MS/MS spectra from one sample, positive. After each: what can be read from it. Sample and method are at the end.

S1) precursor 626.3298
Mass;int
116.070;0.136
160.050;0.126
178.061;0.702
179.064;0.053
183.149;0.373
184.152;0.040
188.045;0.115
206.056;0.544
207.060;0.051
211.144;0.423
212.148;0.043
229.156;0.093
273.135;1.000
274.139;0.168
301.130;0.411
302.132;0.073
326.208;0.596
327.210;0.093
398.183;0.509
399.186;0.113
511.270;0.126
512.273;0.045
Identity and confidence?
C31H44N7O7+; most likely C31H43N7O7 as [M+H]+. No structure assigned. Likely class: Carboxylic acids and derivatives. Observed at 187 s.
Annotated peaks: 116.070 C5H10NO2+; 160.050 C8H6N3O+; 178.061 C8H8N3O2+; 183.149 C10H19N2O+; 188.045 C9H6N3O2+; 206.056 C9H8N3O3+; 211.144 C11H19N2O2+; 398.183 C20H24N5O4+

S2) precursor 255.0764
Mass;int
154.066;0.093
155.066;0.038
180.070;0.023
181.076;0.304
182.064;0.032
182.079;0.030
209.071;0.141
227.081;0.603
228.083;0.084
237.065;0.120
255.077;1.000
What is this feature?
The ion is C14H11N2O3+. Observed at 190 s.
Annotated peaks: 154.066 C11H8N+ loss of C3H3NO3; 181.076 C12H9N2+ loss of C2H2O3; 209.071 C13H9N2O+ loss of CH2O2; 227.081 C13H11N2O2+ loss of CO; 237.065 C14H9N2O2+ loss of H2O; 255.077 C14H11N2O3+ (precursor)

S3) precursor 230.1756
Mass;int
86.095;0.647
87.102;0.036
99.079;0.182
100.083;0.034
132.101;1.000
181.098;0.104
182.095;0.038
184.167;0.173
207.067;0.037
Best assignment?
C12H24NO3+; most likely C12H23NO3 as [M+H]+. No structure assigned. Likely class: Carboxylic acids and derivatives. Observed at 194 s.
Annotated peaks: 86.095 C5H12N+ loss of C7H12O3; 99.079 C6H11O+ loss of C6H13NO2; 132.101 C6H14NO2+ loss of C6H10O; 184.167 C11H22NO+ loss of CH2O2

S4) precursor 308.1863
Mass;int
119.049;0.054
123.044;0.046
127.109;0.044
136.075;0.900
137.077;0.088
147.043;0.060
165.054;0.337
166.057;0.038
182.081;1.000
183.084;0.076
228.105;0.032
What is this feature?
[M+H]+ of C17H25NO4. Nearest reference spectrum Tyr-C8:0, CCCCCCCC(=O)NC(Cc1ccc(O)cc1)C(=O)O; the fit is partial, so an isomer is as likely. Belongs to Organic acids and derivatives > Carboxylic acids and derivatives. Observed at 196 s.
Annotated peaks: 119.049 C8H7O+ loss of C9H19NO3; 123.044 C7H7O2+ loss of C10H19NO2; 136.075 C8H10NO+ loss of C9H16O3; 147.043 C9H7O2+ loss of C8H19NO2; 165.054 C9H9O3+ loss of C8H17NO; 182.081 C9H12NO3+ loss of C8H14O

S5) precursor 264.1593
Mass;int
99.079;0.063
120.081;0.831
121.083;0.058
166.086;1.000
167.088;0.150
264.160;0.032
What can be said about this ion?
Level 2: Phe-C6:0 | C15H21NO3 | [M+H]+ | CCCCCC(=O)NC(Cc1ccccc1)C(=O)O. Observed at 197 s.
Annotated peaks: 99.079 C6H11O+ from *C(=O)CCCCC; 120.081 C8H10N+ phenylalanine immonium; 166.086 C9H12NO2+ from *NC(Cc1ccccc1)C(=O)O; 264.160 C15H22NO3+ (precursor)

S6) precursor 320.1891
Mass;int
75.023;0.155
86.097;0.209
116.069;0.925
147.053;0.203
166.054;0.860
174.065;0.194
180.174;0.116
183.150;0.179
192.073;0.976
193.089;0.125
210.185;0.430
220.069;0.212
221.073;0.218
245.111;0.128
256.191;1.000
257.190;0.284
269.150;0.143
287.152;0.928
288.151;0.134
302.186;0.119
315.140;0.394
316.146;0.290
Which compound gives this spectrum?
C15H30NO4S+; most likely C15H29NO4S as [M+H]+. No structure assigned. Likely class: Carboxylic acids and derivatives. Observed at 197 s.
Annotated peaks: 86.097 C5H12N+; 116.069 C5H10NO2+; 166.054 C5H12NO3S+ loss of C10H18O; 180.174 C12H22N+ loss of C3H8O4S; 193.089 C8H17O3S+ loss of C7H13NO; 210.185 C13H24NO+ loss of C2H6O3S; 256.191 C14H26NO3+ loss of CH4OS
Possible structures for C15H29NO4S [M+H]+ (probability): 10% 2-(decanoylamino)-4-methylsulfinylbutanoic acid, CCCCCCCCCC(=O)NC(CCS(C)=O)C(=O)O (in silico); 90% something else

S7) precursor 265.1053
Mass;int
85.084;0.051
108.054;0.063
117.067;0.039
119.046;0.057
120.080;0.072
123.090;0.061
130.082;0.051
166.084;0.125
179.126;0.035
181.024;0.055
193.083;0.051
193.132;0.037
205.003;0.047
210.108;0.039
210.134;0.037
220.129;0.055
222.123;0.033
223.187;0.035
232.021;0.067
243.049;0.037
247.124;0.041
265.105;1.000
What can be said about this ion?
Not annotated. Observed at 205 s.

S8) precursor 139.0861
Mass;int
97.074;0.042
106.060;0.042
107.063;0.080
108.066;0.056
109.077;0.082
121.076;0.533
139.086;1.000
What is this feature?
C7H11N2O+; most likely C7H10N2O as [M+H]+. No structure assigned. Observed at 206 s.
Annotated peaks: 109.077 C6H9N2+ loss of CH2O; 121.076 C7H9N2+ loss of H2O; 139.086 C7H11N2O+ (precursor)
Possible structures for C7H10N2O [M+H]+ (probability): 23% 2-(3-methylpyrazin-2-yl)ethanol, Cc1nccnc1CCO; 21% 2-(6-methylpyrazin-2-yl)ethanol, Cc1cncc(CCO)n1; 5% 2-(5-methylpyrazin-2-yl)ethanol, Cc1cnc(CCO)cn1; 3% 3-(2-methyl-1H-imidazol-5-yl)prop-2-en-1-ol, Cc1ncc(C=CCO)[nH]1; 48% something else

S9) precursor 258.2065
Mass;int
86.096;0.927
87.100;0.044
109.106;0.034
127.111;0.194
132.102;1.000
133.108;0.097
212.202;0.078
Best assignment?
C14H28NO3+; most likely C14H27NO3 as [M+H]+. No structure assigned. Likely class: Carboxylic acids and derivatives. Observed at 229 s.
Annotated peaks: 86.096 C5H12N+ loss of C9H16O3; 127.111 C8H15O+ loss of C6H13NO2; 132.102 C6H14NO2+ loss of C8H14O; 212.202 C13H26NO+ loss of CH2O2
Possible structures for C14H27NO3 [M+H]+ (probability): 14% Leu-C8:0, CCCCCCCC(=O)NC(CC(C)C)C(=O)O; 6% 3-methyl-2-(octanoylamino)pentanoic acid, CCCCCCCC(=O)NC(C(=O)O)C(C)CC (in silico); 80% something else

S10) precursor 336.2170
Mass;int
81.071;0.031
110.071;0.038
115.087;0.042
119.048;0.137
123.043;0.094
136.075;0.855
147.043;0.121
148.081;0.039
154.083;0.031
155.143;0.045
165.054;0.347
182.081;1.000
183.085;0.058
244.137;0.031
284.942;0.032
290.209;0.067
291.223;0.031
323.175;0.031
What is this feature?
[M+H]+ of C19H29NO4. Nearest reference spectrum C10:0 N-Acyl Tyrosine, CCCCCCCCCC(=O)NC(Cc1ccc(O)cc1)C(=O)O; the fit is partial, so an isomer is as likely. (Organic acids and derivatives > Carboxylic acids and derivatives). Observed at 229 s.
Annotated peaks: 81.071 C6H9+; 119.048 C8H7O+; 123.043 C7H7O2+; 136.075 C8H10NO+; 147.043 C9H7O2+ loss of C10H23NO2; 155.143 C10H19O+ loss of C9H11NO3; 165.054 C9H9O3+ loss of C10H21NO; 182.081 C9H12NO3+ loss of C10H18O; 290.209 C18H28NO2+ loss of CH2O2

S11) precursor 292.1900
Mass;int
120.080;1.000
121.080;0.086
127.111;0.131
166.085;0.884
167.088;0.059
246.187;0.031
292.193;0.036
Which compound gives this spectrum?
C17H25NO3, seen as [M+H]+. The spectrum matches Phe-C8:0, CCCCCCCC(=O)NC(Cc1ccccc1)C(=O)O (MSI level 2). Observed at 232 s.
Annotated peaks: 120.080 C8H10N+ phenylalanine immonium; 127.111 C8H15O+ from *C(=O)CCCCCCC; 166.085 C9H12NO2+ from *NC(Cc1ccccc1)C(=O)O; 246.187 C16H24NO+ loss of CH2O2; 292.193 C17H26NO3+ (precursor)

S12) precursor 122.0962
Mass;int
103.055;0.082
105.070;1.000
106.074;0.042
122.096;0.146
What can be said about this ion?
The ion is C8H12N+. Likely class: Benzene and substituted derivatives. Observed at 256 s.
Annotated peaks: 105.070 C8H9+ loss of NH3; 122.096 C8H12N+ (precursor)

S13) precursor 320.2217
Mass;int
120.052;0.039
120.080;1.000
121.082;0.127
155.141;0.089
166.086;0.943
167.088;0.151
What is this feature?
[M+H]+, C19H29NO3, CCCCCCCCCC(=O)NC(Cc1ccccc1)C(=O)O, Phe-C10:0 [level 2]. Observed at 274 s.
Annotated peaks: 120.080 C8H10N+ phenylalanine immonium; 155.141 C10H19O+ from *C(=O)CCCCCCCCC; 166.086 C9H12NO2+ from *NC(Cc1ccccc1)C(=O)O

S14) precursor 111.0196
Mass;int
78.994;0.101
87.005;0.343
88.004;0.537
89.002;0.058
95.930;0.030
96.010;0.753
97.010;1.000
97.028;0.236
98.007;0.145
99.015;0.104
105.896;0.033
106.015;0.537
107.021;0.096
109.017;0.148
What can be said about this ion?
No annotation. Observed at 274 s.

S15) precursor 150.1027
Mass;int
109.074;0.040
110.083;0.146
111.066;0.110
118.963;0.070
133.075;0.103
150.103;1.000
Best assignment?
C8H12N3+; most likely C8H11N3 as [M+H]+. No structure assigned. Observed at 519 s.
Annotated peaks: 133.075 C8H9N2+ loss of NH3; 150.103 C8H12N3+ (precursor)
Possible structures for C8H11N3 [M+H]+ (probability): 28% 2-(6-methyl-2-methylidenepyrimidin-1-yl)ethenamine, C=C1N=CC=C(C)N1C=CN; 7% Cyprodinil-TP CGA 249287, Cc1cc(C2CC2)nc(N)n1; 4% 2-(2-ethyl-4-methylimidazol-2-yl)acetonitrile, CCC1(CC#N)N=CC(C)=N1; 61% something else

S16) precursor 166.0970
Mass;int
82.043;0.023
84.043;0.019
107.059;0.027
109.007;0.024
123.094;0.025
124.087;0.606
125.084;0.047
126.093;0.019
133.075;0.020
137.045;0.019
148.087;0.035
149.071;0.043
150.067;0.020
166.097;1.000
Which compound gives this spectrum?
C8H12N3O+; most likely C8H11N3O as [M+H]+. No structure assigned. Observed at 566 s.
Annotated peaks: 107.059 C6H7N2+ loss of C2H5NO; 124.087 C6H10N3+ loss of C2H2O; 148.087 C8H10N3+ loss of H2O; 149.071 C8H9N2O+ loss of NH3; 166.097 C8H12N3O+ (precursor)
Possible structures for C8H11N3O [M+H]+ (probability): 9% N-(2,5-dimethylpyrimidin-4-yl)acetamide, CC(=O)Nc1nc(C)ncc1C (in silico); 4% CC(=O)Nc1cnc(C)nc1C (in silico); 4% CC(=O)Nc1nc(C)cnc1C (in silico); 83% something else

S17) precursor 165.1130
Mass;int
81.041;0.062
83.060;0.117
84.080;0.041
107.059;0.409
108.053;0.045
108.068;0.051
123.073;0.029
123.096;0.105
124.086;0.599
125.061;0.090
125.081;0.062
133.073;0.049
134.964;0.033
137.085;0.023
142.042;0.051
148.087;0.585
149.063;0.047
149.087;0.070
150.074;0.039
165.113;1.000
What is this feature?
The ion is C8H13N4+. Observed at 601 s.
Annotated peaks: 83.060 C4H7N2+ loss of C4H6N2; 84.080 C5H10N+ loss of C3H3N3; 107.059 C6H7N2+ loss of C2H6N2; 124.086 C6H10N3+ loss of C2H3N; 125.081 C5H9N4+ loss of C3H4; 148.087 C8H10N3+ loss of NH3; 165.113 C8H13N4+ (precursor)

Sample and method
Study organism: Escherichia coli
Mass spectrometer: maXis 4G
Study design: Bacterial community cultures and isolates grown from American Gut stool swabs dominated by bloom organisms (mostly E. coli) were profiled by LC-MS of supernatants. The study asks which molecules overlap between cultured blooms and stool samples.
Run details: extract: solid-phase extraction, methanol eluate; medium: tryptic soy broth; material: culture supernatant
Data set: AMG Bloom Attack
